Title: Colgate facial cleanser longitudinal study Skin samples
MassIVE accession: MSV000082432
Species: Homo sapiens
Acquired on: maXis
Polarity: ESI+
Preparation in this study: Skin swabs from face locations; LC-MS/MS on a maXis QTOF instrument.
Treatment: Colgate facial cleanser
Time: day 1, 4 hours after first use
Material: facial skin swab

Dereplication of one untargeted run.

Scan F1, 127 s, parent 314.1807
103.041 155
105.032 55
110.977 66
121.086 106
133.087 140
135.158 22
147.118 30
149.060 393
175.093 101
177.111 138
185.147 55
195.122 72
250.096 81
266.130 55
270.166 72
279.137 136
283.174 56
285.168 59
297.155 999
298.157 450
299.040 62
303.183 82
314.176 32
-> C12H28NO8+; most likely C12H24O8 as [M+NH4]+. No structure assigned.
Fragment ions: 297.155 C12H25O8+ (NH3 lost); 195.122 C8H19O5+ (C4H9NO3 lost); 177.111 C8H17O4+ (C4H11NO4 lost); 149.060 C9H9O2+ (C3H19NO6 lost); 133.087 C6H13O3+ (C6H15NO5 lost); 121.086 C5H13O3+ (C7H15NO5 lost); 105.032 C7H5O+

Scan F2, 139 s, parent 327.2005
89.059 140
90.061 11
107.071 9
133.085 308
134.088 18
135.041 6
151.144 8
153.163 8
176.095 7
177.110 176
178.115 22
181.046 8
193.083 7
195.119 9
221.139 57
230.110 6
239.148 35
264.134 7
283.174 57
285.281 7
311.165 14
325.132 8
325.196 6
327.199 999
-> Best structure, with high confidence: heptaethylene glycol, OCCOCCOCCOCCOCCOCCOCCO (C14H30O8, [M+H]+). Class: Organooxygen compounds.
Fragment ions: 327.199 C14H31O8+ (precursor); 283.174 C12H27O7+ (C2H4O lost); 239.148 C10H23O6+ (C4H8O2 lost); 221.139 C10H21O5+ (C4H10O3 lost); 133.085 C6H13O3+ (C8H18O5 lost); 89.059 C4H9O2+
Candidates for C14H30O8 [M+H]+, with the chance of each: heptaethylene glycol, OCCOCCOCCOCCOCCOCCOCCO: 0.95; something else: 0.05

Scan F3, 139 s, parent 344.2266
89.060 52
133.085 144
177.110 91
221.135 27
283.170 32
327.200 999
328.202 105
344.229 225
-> Best structure, with high confidence: heptaethylene glycol, OCCOCCOCCOCCOCCOCCOCCO (C14H30O8, [M+NH4]+).
Fragment ions: 344.229 C14H34NO8+ (precursor); 327.200 C14H31O8+ (NH3 lost); 133.085 C6H13O3+; 89.060 C4H9O2+
Candidates for C14H30O8 [M+NH4]+, with the chance of each: heptaethylene glycol, OCCOCCOCCOCCOCCOCCOCCO: 0.97; something else: 0.03

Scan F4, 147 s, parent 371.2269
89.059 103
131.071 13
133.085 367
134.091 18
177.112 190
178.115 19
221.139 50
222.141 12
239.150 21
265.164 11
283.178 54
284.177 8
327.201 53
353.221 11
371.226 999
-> Ion formula C16H35O9+; adduct and structure open. Class: Organooxygen compounds.
Fragment ions: 371.226 C16H35O9+ (precursor); 327.201 C14H31O8+ (C2H4O lost); 239.150 C10H23O6+ (C6H12O3 lost); 221.139 C10H21O5+ (C6H14O4 lost); 177.112 C8H17O4+ (C8H18O5 lost); 133.085 C6H13O3+; 89.059 C4H9O2+

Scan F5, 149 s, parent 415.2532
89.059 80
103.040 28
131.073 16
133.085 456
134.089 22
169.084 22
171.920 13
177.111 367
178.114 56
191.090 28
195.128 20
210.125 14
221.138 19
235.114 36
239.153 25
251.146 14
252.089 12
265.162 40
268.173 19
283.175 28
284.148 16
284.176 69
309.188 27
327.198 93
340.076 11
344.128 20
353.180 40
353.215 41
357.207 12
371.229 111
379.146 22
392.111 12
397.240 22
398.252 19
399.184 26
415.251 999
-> C18H38O10, [M+H]+: Nonaethylene glycol or an isomer (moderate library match). OCCOCCOCCOCCOCCOCCOCCOCCOCCO.
Fragment ions: 415.251 C18H39O10+ (precursor); 397.240 C18H37O9+ (H2O lost); 371.229 C16H35O9+ (C2H4O lost); 353.215 C16H33O8+ (C2H6O2 lost); 327.198 C14H31O8+ (C4H8O2 lost); 309.188 C14H29O7+ (C4H10O3 lost); 283.175 C12H27O7+ (C6H12O3 lost); 221.138 C10H21O5+ (C8H18O5 lost); 177.111 C8H17O4+; 133.085 C6H13O3+; 89.059 C4H9O2+

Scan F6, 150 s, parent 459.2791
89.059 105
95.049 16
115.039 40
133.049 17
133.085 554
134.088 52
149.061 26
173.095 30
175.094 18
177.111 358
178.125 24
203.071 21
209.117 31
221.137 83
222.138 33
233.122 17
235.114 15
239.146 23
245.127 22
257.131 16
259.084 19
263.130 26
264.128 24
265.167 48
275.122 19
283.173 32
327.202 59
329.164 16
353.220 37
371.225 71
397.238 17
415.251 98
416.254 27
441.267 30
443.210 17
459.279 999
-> C20H42O11, [M+H]+: decaethylene glycol or an isomer (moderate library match). OCCOCCOCCOCCOCCOCCOCCOCCOCCOCCO.
Fragment ions: 459.279 C20H43O11+ (precursor); 441.267 C20H41O10+ (H2O lost); 415.251 C18H39O10+ (C2H4O lost); 371.225 C16H35O9+ (C4H8O2 lost); 327.202 C14H31O8+ (C6H12O3 lost); 283.173 C12H27O7+ (C8H16O4 lost); 221.137 C10H21O5+; 177.111 C8H17O4+; 133.085 C6H13O3+; 89.059 C4H9O2+

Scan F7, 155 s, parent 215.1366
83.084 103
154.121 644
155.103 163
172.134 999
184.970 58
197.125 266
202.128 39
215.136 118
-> C10H19N2O3+; most likely C10H18N2O3 as [M+H]+. No structure assigned.
Fragment ions: 215.136 C10H19N2O3+ (precursor); 172.134 C9H18NO2+ (HNCO lost); 154.121 C9H16NO+ (CH3NO2 lost); 83.084 C6H11+ (C4H8N2O3 lost)
Candidates for C10H18N2O3 [M+H]+, with the chance of each: Dethiobiotin, CC1NC(=O)NC1CCCCCC(=O)O: 0.39; 2-[1-[(carbamoylamino)methyl]cyclohexyl]acetic acid, NC(=O)NCC1(CC(=O)O)CCCCC1: 0.16; something else: 0.45

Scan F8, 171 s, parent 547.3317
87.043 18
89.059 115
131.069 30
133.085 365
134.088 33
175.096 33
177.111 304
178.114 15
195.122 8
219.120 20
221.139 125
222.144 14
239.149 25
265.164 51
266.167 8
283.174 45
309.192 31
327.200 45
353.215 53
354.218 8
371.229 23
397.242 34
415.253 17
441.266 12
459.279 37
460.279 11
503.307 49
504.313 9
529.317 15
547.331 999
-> Ion formula C24H51O13+; adduct and structure open.
Fragment ions: 547.331 C24H51O13+ (precursor); 529.317 C24H49O12+ (H2O lost); 503.307 C22H47O12+ (C2H4O lost); 459.279 C20H43O11+ (C4H8O2 lost); 415.253 C18H39O10+ (C6H12O3 lost); 397.242 C18H37O9+ (C6H14O4 lost); 371.229 C16H35O9+ (C8H16O4 lost); 353.215 C16H33O8+ (C8H18O5 lost); 327.200 C14H31O8+; 309.192 C14H29O7+; 283.174 C12H27O7+; 265.164 C12H25O6+; 239.149 C10H23O6+; 221.139 C10H21O5+; 177.111 C8H17O4+; 175.096 C8H15O4+; 133.085 C6H13O3+; 131.069 C6H11O3+; 89.059 C4H9O2+; 87.043 C4H7O2+

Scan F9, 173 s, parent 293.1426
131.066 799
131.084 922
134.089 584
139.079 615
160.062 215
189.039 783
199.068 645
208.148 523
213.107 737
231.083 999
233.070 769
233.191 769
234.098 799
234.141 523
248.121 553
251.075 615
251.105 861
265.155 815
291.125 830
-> No confident match or formula.

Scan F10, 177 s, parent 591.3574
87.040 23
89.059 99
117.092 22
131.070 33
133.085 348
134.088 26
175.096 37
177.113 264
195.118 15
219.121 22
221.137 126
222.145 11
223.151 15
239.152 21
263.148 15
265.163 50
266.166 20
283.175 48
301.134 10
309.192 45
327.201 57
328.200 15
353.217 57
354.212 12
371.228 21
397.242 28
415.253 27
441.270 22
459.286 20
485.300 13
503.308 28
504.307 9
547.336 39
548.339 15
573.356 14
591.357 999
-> Ion formula C26H55O14+; adduct and structure open. Class: Organooxygen compounds.
Fragment ions: 591.357 C26H55O14+ (precursor); 547.336 C24H51O13+ (C2H4O lost); 503.308 C22H47O12+ (C4H8O2 lost); 441.270 C20H41O10+ (C6H14O4 lost); 415.253 C18H39O10+ (C8H16O4 lost); 397.242 C18H37O9+ (C8H18O5 lost); 371.228 C16H35O9+; 353.217 C16H33O8+; 327.201 C14H31O8+; 309.192 C14H29O7+; 283.175 C12H27O7+; 265.163 C12H25O6+; 263.148 C12H23O6+; 221.137 C10H21O5+; 219.121 C10H19O5+; 195.118 C15H15+; 177.113 C8H17O4+; 175.096 C8H15O4+; 133.085 C6H13O3+; 131.070 C6H11O3+; 117.092 C6H13O2+; 89.059 C4H9O2+

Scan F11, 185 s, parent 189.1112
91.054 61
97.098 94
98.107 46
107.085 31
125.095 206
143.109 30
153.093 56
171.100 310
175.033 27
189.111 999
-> Putatively Azelaic acid (C9H16O4, [M+H]+): O=C(O)CCCCCCCC(=O)O. Class: Fatty Acyls.
Fragment ions: 189.111 C9H17O4+ (precursor); 171.100 C9H15O3+ (H2O lost); 125.095 C8H13O+ (CH2O2 + H2O lost); 107.085 C8H11+ (CH6O4 lost)

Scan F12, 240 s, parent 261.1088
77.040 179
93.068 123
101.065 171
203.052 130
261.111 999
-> Ion formula C13H18NaO4+; adduct and structure open.
Fragment ions: 261.111 C13H18NaO4+ (precursor); 77.040 C6H5+ (C7H13NaO4 lost)
Candidates for C13H18O4 [M+Na]+, with the chance of each: 4-O-(cyclohexa-1,5-dien-1-ylmethyl) 1-O-ethyl butanedioate, CCOC(=O)CCC(=O)OCC1=CCCC=C1: 0.28; COC(=O)C1C(OC)=CC(=O)C2CCCCC21: 0.06; C=C(C)C(=O)OC1CC2CC1CC2OC(C)=O: 0.03; 1-[2-(2,3-dihydroxypropoxy)-5-methylphenyl]propan-1-one, CCC(=O)c1cc(C)ccc1OCC(O)CO: 0.03; something else: 0.60
